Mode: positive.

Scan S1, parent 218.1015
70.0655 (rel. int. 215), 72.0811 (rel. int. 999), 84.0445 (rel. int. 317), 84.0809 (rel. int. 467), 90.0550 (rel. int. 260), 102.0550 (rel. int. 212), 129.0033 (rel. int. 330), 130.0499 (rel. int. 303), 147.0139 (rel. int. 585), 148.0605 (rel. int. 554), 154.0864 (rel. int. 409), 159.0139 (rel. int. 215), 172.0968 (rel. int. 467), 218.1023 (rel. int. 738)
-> Ion C9H16NO5+, likely [M+H]+ of C9H15NO5; structure open. Estimated probability 0.98. Retention time: 0.3 min.
Peaks: 70.0655: C4H8N+; 72.0811: C4H10N+; 84.0445: C4H6NO+; 84.0809: C5H10N+; 90.0550: C3H8NO2+; 102.0550: C4H8NO2+; 130.0499: C5H8NO3+ loss of C4H8O2; 148.0605: C5H10NO4+ loss of C4H6O; 154.0864: C8H12NO2+ loss of CH2O2 + H2O; 172.0968: C8H14NO3+ loss of CH2O2; 218.1023: C9H16NO5+ (precursor)

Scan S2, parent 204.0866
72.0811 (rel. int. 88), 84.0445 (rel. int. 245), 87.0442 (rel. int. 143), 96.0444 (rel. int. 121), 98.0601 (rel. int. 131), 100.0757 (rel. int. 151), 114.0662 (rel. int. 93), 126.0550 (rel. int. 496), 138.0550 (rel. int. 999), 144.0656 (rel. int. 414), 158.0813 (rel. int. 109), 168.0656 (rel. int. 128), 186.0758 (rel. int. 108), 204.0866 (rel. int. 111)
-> The ion is C8H14NO5+. Likely class: Organooxygen compounds. May be an in-source fragment. Estimated probability 1.00. Retention time: 0.3 min.
Peaks: 72.0811: C4H10N+; 84.0445: C4H6NO+; 87.0442: C4H7O2+; 96.0444: C5H6NO+; 98.0601: C5H8NO+; 100.0757: C5H10NO+; 126.0550: C6H8NO2+ loss of C2H6O3; 138.0550: C7H8NO2+ loss of CH6O3; 144.0656: C6H10NO3+ loss of C2H4O2; 158.0813: C7H12NO3+ loss of CH2O2; 168.0656: C8H10NO3+ loss of 2 H2O; 186.0758: C8H12NO4+ loss of H2O; 204.0866: C8H14NO5+ (precursor)

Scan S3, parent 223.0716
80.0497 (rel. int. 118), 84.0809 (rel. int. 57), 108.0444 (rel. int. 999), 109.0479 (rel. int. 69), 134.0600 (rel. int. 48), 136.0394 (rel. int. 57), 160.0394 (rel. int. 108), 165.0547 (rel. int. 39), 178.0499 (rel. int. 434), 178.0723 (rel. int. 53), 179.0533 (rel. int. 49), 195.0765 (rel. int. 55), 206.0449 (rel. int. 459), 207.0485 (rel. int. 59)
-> Ion C10H11N2O4+, likely [M+H]+ of C10H10N2O4; structure open. Estimated probability 0.72. Retention time: 0.5 min.
Peaks: 80.0497: C5H6N+; 108.0444: C6H6NO+; 134.0600: C8H8NO+ loss of C2H3NO3; 136.0394: C7H6NO2+ loss of C3H5NO2; 160.0394: C9H6NO2+ loss of CH5NO2; 178.0499: C9H8NO3+ loss of CH3NO; 195.0765: C9H11N2O3+ loss of CO; 206.0449: C10H8NO4+ loss of NH3

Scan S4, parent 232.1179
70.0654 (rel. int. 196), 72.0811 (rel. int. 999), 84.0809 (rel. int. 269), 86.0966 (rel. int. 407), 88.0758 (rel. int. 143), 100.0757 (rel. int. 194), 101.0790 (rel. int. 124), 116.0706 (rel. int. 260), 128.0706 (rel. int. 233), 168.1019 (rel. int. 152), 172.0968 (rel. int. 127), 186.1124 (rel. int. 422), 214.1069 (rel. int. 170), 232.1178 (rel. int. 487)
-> The ion is C10H18NO5+. Likely class: Carboxylic acids and derivatives. Estimated probability 0.99. Retention time: 0.3 min.
Peaks: 70.0654: C4H8N+; 72.0811: C4H10N+; 84.0809: C5H10N+; 86.0966: C5H12N+; 88.0758: C4H10NO+; 100.0757: C5H10NO+; 116.0706: C5H10NO2+; 128.0706: C6H10NO2+; 168.1019: C9H14NO2+ loss of CH2O2 + H2O; 172.0968: C8H14NO3+ loss of C2H4O2; 186.1124: C9H16NO3+ loss of CH2O2; 214.1069: C10H16NO4+ loss of H2O; 232.1178: C10H18NO5+ (precursor)

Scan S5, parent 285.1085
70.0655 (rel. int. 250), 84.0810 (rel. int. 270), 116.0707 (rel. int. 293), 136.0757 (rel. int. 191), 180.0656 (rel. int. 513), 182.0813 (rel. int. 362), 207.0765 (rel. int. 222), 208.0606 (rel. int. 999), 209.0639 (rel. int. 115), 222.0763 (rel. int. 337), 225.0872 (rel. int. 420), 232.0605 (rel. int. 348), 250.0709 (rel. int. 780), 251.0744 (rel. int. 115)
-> The ion is C12H17N2O6+. Estimated probability 0.99. Retention time: 0.6 min.
Peaks: 70.0655: C4H8N+; 84.0810: C5H10N+; 116.0707: C5H10NO2+; 136.0757: C8H10NO+; 180.0656: C9H10NO3+; 182.0813: C9H12NO3+; 207.0765: C10H11N2O3+ loss of C2H6O3; 208.0606: C10H10NO4+ loss of C2H7NO2; 222.0763: C11H12NO4+ loss of CH5NO2; 225.0872: C10H13N2O4+ loss of C2H4O2; 232.0605: C12H10NO4+ loss of 2 H2O + NH3; 250.0709: C12H12NO5+ loss of H2O + NH3

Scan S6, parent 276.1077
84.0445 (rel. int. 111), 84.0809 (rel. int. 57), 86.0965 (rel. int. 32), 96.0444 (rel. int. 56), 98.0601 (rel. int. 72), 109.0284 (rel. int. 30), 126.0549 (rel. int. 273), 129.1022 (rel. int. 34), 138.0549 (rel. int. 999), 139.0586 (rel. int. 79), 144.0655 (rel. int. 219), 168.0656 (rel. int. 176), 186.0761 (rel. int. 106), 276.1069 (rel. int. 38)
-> The ion is C11H18NO7+. Estimated probability 1.00. Retention time: 0.4 min.
Peaks: 84.0445: C4H6NO+; 84.0809: C5H10N+; 96.0444: C5H6NO+; 98.0601: C5H8NO+; 126.0549: C6H8NO2+; 138.0549: C7H8NO2+; 144.0655: C6H10NO3+; 168.0656: C8H10NO3+; 186.0761: C8H12NO4+ loss of C3H6O3; 276.1069: C11H18NO7+ (precursor)

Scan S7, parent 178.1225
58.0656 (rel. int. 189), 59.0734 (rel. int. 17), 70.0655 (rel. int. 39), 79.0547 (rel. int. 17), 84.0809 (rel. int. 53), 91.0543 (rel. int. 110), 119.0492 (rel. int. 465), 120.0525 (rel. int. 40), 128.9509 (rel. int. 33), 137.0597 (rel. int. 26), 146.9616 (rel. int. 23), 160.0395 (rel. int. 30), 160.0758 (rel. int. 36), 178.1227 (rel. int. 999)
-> The ion is C11H16NO+. Estimated probability 1.00. Retention time: 0.6 min.
Structure candidates for C11H16NO [M]+, most likely first: (2-formylphenyl)methyl-trimethylazanium, C[N+](C)(C)Cc1ccccc1C=O (0.38); (3-formylphenyl)methyl-trimethylazanium, C[N+](C)(C)Cc1cccc(C=O)c1 (0.18); trimethyl(phenacyl)azanium, C[N+](C)(C)CC(=O)c1ccccc1 (0.08); (4-formylphenyl)methyl-trimethylazanium, C[N+](C)(C)Cc1ccc(C=O)cc1 (0.05); none of these (0.31)
Peaks: 58.0656: C3H8N+; 70.0655: C4H8N+; 84.0809: C5H10N+ loss of C6H6O; 91.0543: C7H7+ loss of C4H9NO; 119.0492: C8H7O+ loss of C3H9N; 178.1227: C11H16NO+ (precursor)

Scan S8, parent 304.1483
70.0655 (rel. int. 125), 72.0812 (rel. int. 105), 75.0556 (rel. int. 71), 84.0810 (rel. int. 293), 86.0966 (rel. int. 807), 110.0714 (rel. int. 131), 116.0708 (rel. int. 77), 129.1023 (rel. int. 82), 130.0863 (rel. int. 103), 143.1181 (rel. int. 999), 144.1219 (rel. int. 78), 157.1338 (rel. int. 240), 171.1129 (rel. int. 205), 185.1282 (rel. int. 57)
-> Ion C12H22N3O6+, likely [M+H]+ of C12H21N3O6; structure open. Estimated probability 0.98. Retention time: 0.5 min.
Structure candidates for C12H21N3O6 [M+H]+, most likely first: Gly-Ile-Asp, CCC(C)C(NC(=O)CN)C(=O)NC(CC(=O)O)C(=O)O (0.10); Gly-Leu-Asp, CC(C)CC(NC(=O)CN)C(=O)NC(CC(=O)O)C(=O)O (0.06); none of these (0.84)
Peaks: 70.0655: C4H8N+; 72.0812: C4H10N+; 75.0556: C2H7N2O+; 84.0810: C5H10N+; 86.0966: C5H12N+; 110.0714: C5H8N3+; 116.0708: C5H10NO2+; 129.1023: C6H13N2O+; 130.0863: C6H12NO2+; 143.1181: C7H15N2O+; 157.1338: C8H17N2O+; 171.1129: C8H15N2O2+; 185.1282: C9H17N2O2+

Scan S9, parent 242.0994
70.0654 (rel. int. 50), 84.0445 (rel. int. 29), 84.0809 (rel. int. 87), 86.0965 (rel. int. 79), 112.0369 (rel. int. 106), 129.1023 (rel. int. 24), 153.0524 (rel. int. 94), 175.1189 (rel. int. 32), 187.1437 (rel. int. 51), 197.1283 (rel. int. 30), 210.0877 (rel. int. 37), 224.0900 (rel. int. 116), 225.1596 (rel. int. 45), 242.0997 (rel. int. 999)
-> Ion C9H17NNaO5+, likely [M+Na]+ of C9H17NO5; structure open. Estimated probability 0.98. Retention time: 0.6 min.
Structure candidates for C9H17NO5 [M+Na]+, most likely first: pantothenic acid, CC(C)(CO)C(O)C(=O)NCCC(=O)O (0.27); none of these (0.73)
Peaks: 70.0654: C4H8N+; 84.0445: C4H6NO+; 84.0809: C5H10N+; 86.0965: C5H12N+; 112.0369: C3H7NNaO2+; 153.0524: C6H10NaO3+ loss of C3H7NO2; 224.0900: C9H15NNaO4+ loss of H2O; 242.0997: C9H17NNaO5+ (precursor)

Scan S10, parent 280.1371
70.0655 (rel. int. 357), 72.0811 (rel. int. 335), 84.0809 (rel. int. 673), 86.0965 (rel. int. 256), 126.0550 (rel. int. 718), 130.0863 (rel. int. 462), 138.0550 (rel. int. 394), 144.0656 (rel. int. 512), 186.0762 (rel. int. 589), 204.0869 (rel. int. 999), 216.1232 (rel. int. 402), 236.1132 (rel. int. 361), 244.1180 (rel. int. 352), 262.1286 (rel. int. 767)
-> Ion C11H22NO7+, likely [M+H]+ of C11H21NO7; structure open. Estimated probability 0.97. Retention time: 0.4 min.
Structure candidates for C11H21NO7 [M+H]+, most likely first: CC(C)C(NC(C=O)C(O)C(O)C(O)CO)C(=O)O (0.12); none of these (0.88)
Peaks: 70.0655: C4H8N+; 72.0811: C4H10N+; 84.0809: C5H10N+; 86.0965: C5H12N+; 126.0550: C6H8NO2+; 130.0863: C6H12NO2+; 138.0550: C7H8NO2+; 144.0656: C6H10NO3+; 186.0762: C8H12NO4+ loss of C3H10O3; 204.0869: C8H14NO5+ loss of C3H8O2; 216.1232: C10H18NO4+ loss of CH2O2 + H2O; 236.1132: C9H18NO6+ loss of C2H4O; 244.1180: C11H18NO5+ loss of 2 H2O; 262.1286: C11H20NO6+ loss of H2O

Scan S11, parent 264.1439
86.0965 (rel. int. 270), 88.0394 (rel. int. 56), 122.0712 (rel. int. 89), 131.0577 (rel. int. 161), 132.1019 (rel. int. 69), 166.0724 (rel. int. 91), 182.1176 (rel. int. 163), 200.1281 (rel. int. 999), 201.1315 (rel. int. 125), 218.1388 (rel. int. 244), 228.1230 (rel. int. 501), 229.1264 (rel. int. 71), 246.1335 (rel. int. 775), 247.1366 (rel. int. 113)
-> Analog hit: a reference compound | CC(C)CC(NC(C=O)C(O)C(O)C(O)CO)C(=O)O | [M+H]+ | delta -30.0106 | -CH2O. That gives C11H21NO6 ([M+H]+). Treat the relationship as a lead only. Retention time: 0.4 min.
Peaks: 86.0965: C5H12N+; 88.0394: C3H6NO2+; 132.1019: C6H14NO2+; 182.1176: C10H16NO2+ loss of CH6O4; 200.1281: C10H18NO3+ loss of CH2O2 + H2O; 218.1388: C10H20NO4+ loss of CH2O2; 228.1230: C11H18NO4+ loss of 2 H2O; 246.1335: C11H20NO5+ loss of H2O

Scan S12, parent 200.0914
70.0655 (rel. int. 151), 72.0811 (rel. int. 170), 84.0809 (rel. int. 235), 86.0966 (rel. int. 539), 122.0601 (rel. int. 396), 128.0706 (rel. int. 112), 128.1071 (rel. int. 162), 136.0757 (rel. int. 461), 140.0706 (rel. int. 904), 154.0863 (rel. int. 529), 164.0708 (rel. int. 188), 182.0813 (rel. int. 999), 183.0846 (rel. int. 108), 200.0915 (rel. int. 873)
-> The ion is C9H14NO4+. Estimated probability 1.00. Retention time: 0.5 min.
Peaks: 70.0655: C4H8N+; 72.0811: C4H10N+; 84.0809: C5H10N+; 86.0966: C5H12N+; 122.0601: C7H8NO+ loss of C2H6O3; 128.0706: C6H10NO2+ loss of C3H4O2; 128.1071: C7H14NO+ loss of C2O3; 136.0757: C8H10NO+ loss of CH2O2 + H2O; 140.0706: C7H10NO2+ loss of C2H4O2; 154.0863: C8H12NO2+ loss of CH2O2; 164.0708: C9H10NO2+ loss of 2 H2O; 182.0813: C9H12NO3+ loss of H2O; 200.0915: C9H14NO4+ (precursor)

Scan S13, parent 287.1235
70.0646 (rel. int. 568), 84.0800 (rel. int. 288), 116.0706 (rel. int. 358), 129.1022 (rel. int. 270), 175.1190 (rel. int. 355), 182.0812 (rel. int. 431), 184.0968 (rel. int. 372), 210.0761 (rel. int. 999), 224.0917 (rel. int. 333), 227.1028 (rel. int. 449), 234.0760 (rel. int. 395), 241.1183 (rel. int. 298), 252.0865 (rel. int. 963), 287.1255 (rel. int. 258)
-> Tentative composition C12H19N2O6+. Estimated probability 0.54. Retention time: 0.4 min.
Peaks: 70.0646: C4H8N+; 84.0800: C5H10N+; 116.0706: C5H10NO2+; 129.1022: C6H13N2O+; 182.0812: C9H12NO3+; 184.0968: C9H14NO3+; 210.0761: C10H12NO4+ loss of C2H7NO2; 224.0917: C11H14NO4+ loss of CH5NO2; 227.1028: C10H15N2O4+ loss of C2H4O2; 234.0760: C12H12NO4+ loss of 2 H2O + NH3; 241.1183: C11H17N2O4+ loss of CH2O2; 252.0865: C12H14NO5+ loss of H2O + NH3; 287.1255: C12H19N2O6+ (precursor)

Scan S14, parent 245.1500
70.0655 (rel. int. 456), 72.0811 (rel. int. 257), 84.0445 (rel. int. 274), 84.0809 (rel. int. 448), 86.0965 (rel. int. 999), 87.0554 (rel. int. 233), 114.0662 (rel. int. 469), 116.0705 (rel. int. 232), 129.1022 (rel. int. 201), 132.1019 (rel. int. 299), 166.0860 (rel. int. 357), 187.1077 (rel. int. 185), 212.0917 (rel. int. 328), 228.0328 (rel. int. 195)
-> Ion C11H21N2O4+, likely [M+H]+ of C11H20N2O4; structure open. Likely class: Carboxylic acids and derivatives. Estimated probability 0.94. Retention time: 0.7 min.
Peaks: 70.0655: C4H8N+; 72.0811: C4H10N+; 84.0445: C4H6NO+; 84.0809: C5H10N+; 86.0965: C5H12N+; 87.0554: C3H7N2O+; 116.0705: C5H10NO2+; 129.1022: C6H13N2O+; 132.1019: C6H14NO2+; 166.0860: C9H12NO2+ loss of C2H9NO2; 187.1077: C8H15N2O3+ loss of C3H6O

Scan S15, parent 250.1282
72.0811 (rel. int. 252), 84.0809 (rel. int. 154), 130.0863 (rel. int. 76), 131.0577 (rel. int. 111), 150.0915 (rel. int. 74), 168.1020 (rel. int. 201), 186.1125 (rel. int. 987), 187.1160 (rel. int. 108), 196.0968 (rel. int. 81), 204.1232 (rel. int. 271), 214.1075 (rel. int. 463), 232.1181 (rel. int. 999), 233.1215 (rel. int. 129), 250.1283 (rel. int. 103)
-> Ion C10H20NO6+, likely [M+H]+ of C10H19NO6; structure open. Likely class: Carboxylic acids and derivatives. Estimated probability 0.99. Retention time: 0.3 min.
Structure candidates for C10H19NO6 [M+H]+, most likely first: CC(C)C(NCC1(O)OCC(O)C1O)C(=O)O (in silico) (0.14); CC(C)C(NCC(=O)C(O)C(O)CO)C(=O)O (0.13); O=C(O)CCCCNCC1(O)OCC(O)C1O (0.04); none of these (0.69)
Peaks: 72.0811: C4H10N+; 84.0809: C5H10N+; 130.0863: C6H12NO2+; 150.0915: C9H12NO+; 168.1020: C9H14NO2+ loss of CH6O4; 186.1125: C9H16NO3+ loss of CH2O2 + H2O; 196.0968: C10H14NO3+ loss of 3 H2O; 204.1232: C9H18NO4+ loss of CH2O2; 214.1075: C10H16NO4+ loss of 2 H2O; 232.1181: C10H18NO5+ loss of H2O; 250.1283: C10H20NO6+ (precursor)

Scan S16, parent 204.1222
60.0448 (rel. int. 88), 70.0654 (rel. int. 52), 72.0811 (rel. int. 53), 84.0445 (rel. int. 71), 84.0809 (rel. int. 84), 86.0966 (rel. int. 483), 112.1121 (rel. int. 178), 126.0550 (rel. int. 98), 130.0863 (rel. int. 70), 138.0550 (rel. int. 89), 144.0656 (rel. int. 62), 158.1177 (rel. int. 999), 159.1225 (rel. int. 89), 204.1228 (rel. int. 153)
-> The ion is C9H18NO4+. Likely class: Carboxylic acids and derivatives. Estimated probability 1.00. Retention time: 0.4 min.
Peaks: 60.0448: C2H6NO+; 70.0654: C4H8N+; 72.0811: C4H10N+; 84.0445: C4H6NO+; 84.0809: C5H10N+; 86.0966: C5H12N+; 112.1121: C7H14N+ loss of C2H4O4; 126.0550: C6H8NO2+ loss of C3H10O2; 130.0863: C6H12NO2+ loss of C3H6O2; 138.0550: C7H8NO2+ loss of C2H10O2; 144.0656: C6H10NO3+ loss of C3H8O; 158.1177: C8H16NO2+ loss of CH2O2; 204.1228: C9H18NO4+ (precursor)

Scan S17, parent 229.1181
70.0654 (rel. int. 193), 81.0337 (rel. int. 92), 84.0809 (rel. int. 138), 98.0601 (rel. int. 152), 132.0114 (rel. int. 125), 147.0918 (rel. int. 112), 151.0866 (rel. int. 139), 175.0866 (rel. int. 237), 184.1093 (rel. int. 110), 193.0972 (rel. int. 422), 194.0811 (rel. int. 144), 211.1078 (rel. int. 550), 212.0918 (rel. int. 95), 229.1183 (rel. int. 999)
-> The ion is C10H17N2O4+. Estimated probability 0.97. Retention time: 0.4 min.
Peaks: 70.0654: C4H8N+; 81.0337: C5H5O+; 84.0809: C5H10N+; 98.0601: C5H8NO+; 147.0918: C9H11N2+ loss of CH6O4; 151.0866: C8H11N2O+ loss of C2H6O3; 175.0866: C10H11N2O+ loss of 3 H2O; 193.0972: C10H13N2O2+ loss of 2 H2O; 194.0811: C10H12NO3+ loss of H2O + NH3; 211.1078: C10H15N2O3+ loss of H2O; 212.0918: C10H14NO4+ loss of NH3; 229.1183: C10H17N2O4+ (precursor)

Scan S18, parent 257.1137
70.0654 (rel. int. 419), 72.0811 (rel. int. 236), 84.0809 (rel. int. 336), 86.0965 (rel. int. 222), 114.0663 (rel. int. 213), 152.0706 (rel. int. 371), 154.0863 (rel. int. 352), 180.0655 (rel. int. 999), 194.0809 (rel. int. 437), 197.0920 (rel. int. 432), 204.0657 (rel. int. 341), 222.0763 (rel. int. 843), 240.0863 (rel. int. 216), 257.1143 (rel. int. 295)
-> Tentative composition C11H17N2O5+. Estimated probability 0.67. Retention time: 0.4 min.
Structure candidates for C11H16N2O5 [M+H]+, most likely first: NC(=O)CCC(NCc1ccc(CO)o1)C(=O)O (0.10); none of these (0.90)
Peaks: 70.0654: C4H8N+; 72.0811: C4H10N+; 84.0809: C5H10N+; 86.0965: C5H12N+; 152.0706: C8H10NO2+; 154.0863: C8H12NO2+; 180.0655: C9H10NO3+ loss of C2H7NO2; 194.0809: C10H12NO3+ loss of CH5NO2; 197.0920: C9H13N2O3+ loss of C2H4O2; 204.0657: C11H10NO3+ loss of 2 H2O + NH3; 222.0763: C11H12NO4+ loss of H2O + NH3; 240.0863: C11H14NO5+ loss of NH3; 257.1143: C11H17N2O5+ (precursor)

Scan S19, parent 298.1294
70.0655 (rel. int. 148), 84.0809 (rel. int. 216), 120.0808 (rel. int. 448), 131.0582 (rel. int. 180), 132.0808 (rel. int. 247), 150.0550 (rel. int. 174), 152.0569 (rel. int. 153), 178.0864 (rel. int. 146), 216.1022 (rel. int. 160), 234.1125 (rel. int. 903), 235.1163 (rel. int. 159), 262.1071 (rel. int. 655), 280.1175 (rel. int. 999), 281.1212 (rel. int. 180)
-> Ion C14H20NO6+, likely [M+H]+ of C14H19NO6; structure open. Estimated probability 0.95. Retention time: 0.6 min.
Structure candidates for C14H19NO6 [M+H]+, most likely first: O=C(O)C(Cc1ccccc1)NCC1(O)OCC(O)C1O (0.24); O=C(O)C(Cc1ccccc1)NCC(=O)C(O)C(O)CO (0.19); none of these (0.57)
Peaks: 70.0655: C4H8N+; 84.0809: C5H10N+; 120.0808: C8H10N+; 132.0808: C9H10N+; 150.0550: C8H8NO2+; 178.0864: C10H12NO2+; 216.1022: C13H14NO2+ loss of CH6O4; 234.1125: C13H16NO3+ loss of CH2O2 + H2O; 262.1071: C14H16NO4+ loss of 2 H2O; 280.1175: C14H18NO5+ loss of H2O

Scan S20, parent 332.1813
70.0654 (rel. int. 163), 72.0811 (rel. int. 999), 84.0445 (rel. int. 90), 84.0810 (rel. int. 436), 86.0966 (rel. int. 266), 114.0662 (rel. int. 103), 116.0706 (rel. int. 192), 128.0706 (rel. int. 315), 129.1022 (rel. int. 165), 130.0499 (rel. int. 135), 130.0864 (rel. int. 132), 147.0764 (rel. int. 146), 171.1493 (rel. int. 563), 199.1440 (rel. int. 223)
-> Ion C14H26N3O6+, likely [M+H]+ of C14H25N3O6; structure open. Estimated probability 0.98. Retention time: 0.5 min.
Structure candidates for C14H25N3O6 [M+H]+, most likely first: Val-Val-Asp, CC(C)C(N)C(=O)NC(C(=O)NC(CC(=O)O)C(=O)O)C(C)C (0.16); none of these (0.84)
Peaks: 70.0654: C4H8N+; 72.0811: C4H10N+; 84.0445: C4H6NO+; 84.0810: C5H10N+; 86.0966: C5H12N+; 114.0662: C4H8N3O+; 116.0706: C5H10NO2+; 128.0706: C6H10NO2+; 129.1022: C6H13N2O+; 130.0499: C5H8NO3+; 130.0864: C6H12NO2+; 147.0764: C5H11N2O3+; 171.1493: C9H19N2O+; 199.1440: C10H19N2O2+

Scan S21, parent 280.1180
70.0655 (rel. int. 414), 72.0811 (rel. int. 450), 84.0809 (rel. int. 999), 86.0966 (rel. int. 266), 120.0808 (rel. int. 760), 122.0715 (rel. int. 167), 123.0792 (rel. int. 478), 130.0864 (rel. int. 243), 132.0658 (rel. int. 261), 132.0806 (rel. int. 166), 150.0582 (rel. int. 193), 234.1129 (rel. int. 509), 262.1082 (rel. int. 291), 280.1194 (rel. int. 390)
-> The ion is C14H18NO5+. Likely class: Carboxylic acids and derivatives. Estimated probability 0.99. May be an in-source fragment of S19. Retention time: 0.6 min.
Peaks: 70.0655: C4H8N+; 72.0811: C4H10N+; 84.0809: C5H10N+; 86.0966: C5H12N+; 120.0808: C8H10N+; 130.0864: C6H12NO2+; 132.0658: C5H10NO3+; 132.0806: C9H10N+; 234.1129: C13H16NO3+ loss of CH2O2; 262.1082: C14H16NO4+ loss of H2O; 280.1194: C14H18NO5+ (precursor)

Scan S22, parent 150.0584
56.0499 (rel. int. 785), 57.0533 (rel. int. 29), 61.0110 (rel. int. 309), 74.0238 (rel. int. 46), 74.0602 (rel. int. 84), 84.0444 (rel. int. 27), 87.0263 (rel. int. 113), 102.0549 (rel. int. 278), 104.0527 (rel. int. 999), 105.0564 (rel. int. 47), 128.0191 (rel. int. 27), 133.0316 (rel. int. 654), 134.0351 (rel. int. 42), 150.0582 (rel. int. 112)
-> Putatively Methionine (C5H11NO2S, [M+H]+): CSCCC(N)C(=O)O. Class: Organic acids and derivatives / Carboxylic acids and derivatives. Retention time: 0.4 min.
Peaks: 56.0499: C3H6N+ loss of C2H6O2S; 61.0110: C2H5S+ loss of C3H7NO2; 74.0238: C2H4NO2+ loss of C3H8S; 74.0602: C3H8NO+ loss of C2H4OS; 84.0444: C4H6NO+ loss of CH6OS; 87.0263: C4H7S+ loss of CH5NO2; 102.0549: C4H8NO2+ loss of CH4S; 104.0527: C4H10NS+ loss of CH2O2; 133.0316: C5H9O2S+ loss of NH3; 150.0582: C5H12NO2S+ (precursor)

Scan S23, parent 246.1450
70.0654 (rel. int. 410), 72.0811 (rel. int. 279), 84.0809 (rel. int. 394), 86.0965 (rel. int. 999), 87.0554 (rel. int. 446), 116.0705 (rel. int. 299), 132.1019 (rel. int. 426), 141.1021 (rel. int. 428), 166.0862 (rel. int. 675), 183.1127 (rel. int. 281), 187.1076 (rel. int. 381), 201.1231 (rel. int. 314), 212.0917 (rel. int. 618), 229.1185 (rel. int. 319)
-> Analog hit: aspartylleucine | CC(C)CC(NC(=O)C(N)CC(=O)O)C(=O)O | [M+H]+ | delta -0.9840 | +HN -O. That gives C10H19N3O4 ([M+H]+). The scaffold is a hypothesis. Retention time: 0.6 min.
Peaks: 70.0654: C4H8N+; 72.0811: C4H10N+; 84.0809: C5H10N+; 86.0965: C5H12N+; 87.0554: C3H7N2O+; 116.0705: C5H10NO2+; 132.1019: C6H14NO2+; 141.1021: C7H13N2O+; 166.0862: C9H12NO2+ loss of CH8N2O2; 183.1127: C9H15N2O2+ loss of CH5NO2; 187.1076: C8H15N2O3+ loss of C2H5NO; 201.1231: C9H17N2O3+ loss of CH3NO; 229.1185: C10H17N2O4+ loss of NH3

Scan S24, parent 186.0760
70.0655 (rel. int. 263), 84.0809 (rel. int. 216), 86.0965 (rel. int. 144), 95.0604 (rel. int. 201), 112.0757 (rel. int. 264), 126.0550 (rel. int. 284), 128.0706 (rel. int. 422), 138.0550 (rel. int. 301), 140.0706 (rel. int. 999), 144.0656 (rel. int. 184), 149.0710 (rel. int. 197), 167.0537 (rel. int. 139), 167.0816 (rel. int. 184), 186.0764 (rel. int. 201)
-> The ion is C8H12NO4+. May be an in-source fragment. Estimated probability 0.99. Retention time: 0.4 min.
Peaks: 70.0655: C4H8N+; 84.0809: C5H10N+; 86.0965: C5H12N+ loss of C3O4; 112.0757: C6H10NO+ loss of C2H2O3; 126.0550: C6H8NO2+ loss of C2H4O2; 128.0706: C6H10NO2+ loss of C2H2O2; 138.0550: C7H8NO2+ loss of CH4O2; 140.0706: C7H10NO2+ loss of CH2O2; 144.0656: C6H10NO3+ loss of C2H2O; 186.0764: C8H12NO4+ (precursor)

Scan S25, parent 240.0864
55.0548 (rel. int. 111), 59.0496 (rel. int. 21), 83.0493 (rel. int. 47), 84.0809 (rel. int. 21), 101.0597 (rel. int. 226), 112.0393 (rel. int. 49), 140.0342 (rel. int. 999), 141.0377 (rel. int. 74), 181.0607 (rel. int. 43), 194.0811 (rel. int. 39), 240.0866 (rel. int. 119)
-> The ion is C11H14NO5+. Likely class: Pyridines and derivatives. Estimated probability 1.00. Retention time: 0.4 min.
Peaks: 55.0548: C4H7+; 83.0493: C5H7O+; 101.0597: C5H9O2+; 112.0393: C5H6NO2+; 140.0342: C6H6NO3+; 240.0866: C11H14NO5+ (precursor)

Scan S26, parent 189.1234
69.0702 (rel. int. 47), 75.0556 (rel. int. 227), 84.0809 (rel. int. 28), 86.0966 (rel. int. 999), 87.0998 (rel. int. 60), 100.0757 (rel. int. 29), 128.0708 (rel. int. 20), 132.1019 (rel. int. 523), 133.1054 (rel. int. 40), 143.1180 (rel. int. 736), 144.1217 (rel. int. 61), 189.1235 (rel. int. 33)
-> Ion C8H17N2O3+, likely [M+H]+ of C8H16N2O3; structure open. Likely class: Carboxylic acids and derivatives. Estimated probability 0.96. Retention time: 0.6 min.
Structure candidates for C8H16N2O3 [M+H]+, most likely first: Gly-Ile, CCC(C)C(NC(=O)CN)C(=O)O (0.15); Gly-Leu, CC(C)CC(NC(=O)CN)C(=O)O (0.12); none of these (0.73)
Peaks: 69.0702: C5H9+; 75.0556: C2H7N2O+; 86.0966: C5H12N+; 132.1019: C6H14NO2+ loss of C2H3NO; 143.1180: C7H15N2O+ loss of CH2O2; 189.1235: C8H17N2O3+ (precursor)

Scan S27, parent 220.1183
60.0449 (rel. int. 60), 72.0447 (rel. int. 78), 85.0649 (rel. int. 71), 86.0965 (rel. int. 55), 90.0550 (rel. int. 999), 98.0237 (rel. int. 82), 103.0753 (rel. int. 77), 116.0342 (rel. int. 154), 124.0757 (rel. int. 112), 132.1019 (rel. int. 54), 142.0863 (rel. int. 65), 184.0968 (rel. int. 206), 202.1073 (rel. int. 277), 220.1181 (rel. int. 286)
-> [M+H]+, C9H17NO5, CC(C)(CO)C(O)C(=O)NCCC(=O)O, pantothenic acid [level 2]. Belongs to Organic oxygen compounds / Organooxygen compounds. Retention time: 0.6 min.
Peaks: 72.0447: C3H6NO+; 85.0649: C5H9O+; 86.0965: C5H12N+; 90.0550: C3H8NO2+; 98.0237: C4H4NO2+; 103.0753: C5H11O2+; 116.0342: C4H6NO3+; 124.0757: C7H10NO+ loss of C2H8O4; 142.0863: C7H12NO2+ loss of C2H6O3; 184.0968: C9H14NO3+ loss of 2 H2O; 202.1073: C9H16NO4+ loss of H2O; 220.1181: C9H18NO5+ (precursor)

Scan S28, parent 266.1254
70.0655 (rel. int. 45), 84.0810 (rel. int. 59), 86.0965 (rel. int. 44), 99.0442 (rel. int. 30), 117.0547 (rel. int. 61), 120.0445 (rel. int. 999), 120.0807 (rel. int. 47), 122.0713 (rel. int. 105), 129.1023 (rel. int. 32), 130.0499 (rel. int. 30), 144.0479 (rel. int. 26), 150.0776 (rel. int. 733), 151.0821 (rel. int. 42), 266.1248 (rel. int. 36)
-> Ion C11H16N5O3+, likely [M+H]+ of C11H15N5O3; structure open. Estimated probability 0.95. Retention time: 0.6 min.
Peaks: 70.0655: C4H8N+; 84.0810: C5H10N+; 86.0965: C5H12N+; 117.0547: C5H9O3+; 120.0445: C7H6NO+; 120.0807: C8H10N+; 122.0713: C6H8N3+; 150.0776: C6H8N5+; 266.1248: C11H16N5O3+ (precursor)

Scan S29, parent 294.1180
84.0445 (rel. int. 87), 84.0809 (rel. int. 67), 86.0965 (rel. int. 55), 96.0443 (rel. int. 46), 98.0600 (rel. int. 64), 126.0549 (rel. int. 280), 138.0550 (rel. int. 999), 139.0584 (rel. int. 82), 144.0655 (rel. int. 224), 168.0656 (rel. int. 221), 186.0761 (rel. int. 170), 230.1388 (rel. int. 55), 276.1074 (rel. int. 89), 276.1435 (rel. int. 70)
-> N-Acetylmuramic Acid, C11H19NO8, [M+H]+, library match (level 2). SMILES C(=O)(O)C(C)OC1C(O)C(CO)OC(O)C1N=C(C)O. (Organic oxygen compounds > Organooxygen compounds). Retention time: 0.4 min.
Peaks: 84.0445: C4H6NO+; 96.0443: C5H6NO+; 98.0600: C5H8NO+; 126.0549: C6H8NO2+; 138.0550: C7H8NO2+; 144.0655: C6H10NO3+; 168.0656: C8H10NO3+; 186.0761: C8H12NO4+; 276.1074: C11H18NO7+ loss of H2O

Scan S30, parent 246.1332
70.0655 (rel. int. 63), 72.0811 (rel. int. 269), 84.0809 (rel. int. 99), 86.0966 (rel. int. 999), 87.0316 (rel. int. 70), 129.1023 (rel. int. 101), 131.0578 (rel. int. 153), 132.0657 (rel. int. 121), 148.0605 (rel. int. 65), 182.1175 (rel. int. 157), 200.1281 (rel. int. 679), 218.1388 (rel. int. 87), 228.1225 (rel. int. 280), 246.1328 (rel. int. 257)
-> The ion is C11H20NO5+. Estimated probability 0.95. Retention time: 0.4 min.
Peaks: 70.0655: C4H8N+; 72.0811: C4H10N+; 84.0809: C5H10N+; 86.0966: C5H12N+; 132.0657: C5H10NO3+; 148.0605: C5H10NO4+ loss of C6H10O; 182.1175: C10H16NO2+ loss of CH2O2 + H2O; 200.1281: C10H18NO3+ loss of CH2O2; 218.1388: C10H20NO4+ loss of CO; 228.1225: C11H18NO4+ loss of H2O; 246.1328: C11H20NO5+ (precursor)

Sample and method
Species: Mus musculus
MS platform: Q Exactive
Study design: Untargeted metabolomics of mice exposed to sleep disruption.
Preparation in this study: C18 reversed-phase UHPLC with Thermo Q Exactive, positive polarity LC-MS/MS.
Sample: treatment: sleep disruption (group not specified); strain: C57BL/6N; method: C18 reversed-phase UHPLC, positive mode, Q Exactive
Data set: ONR MouseStudy
Repository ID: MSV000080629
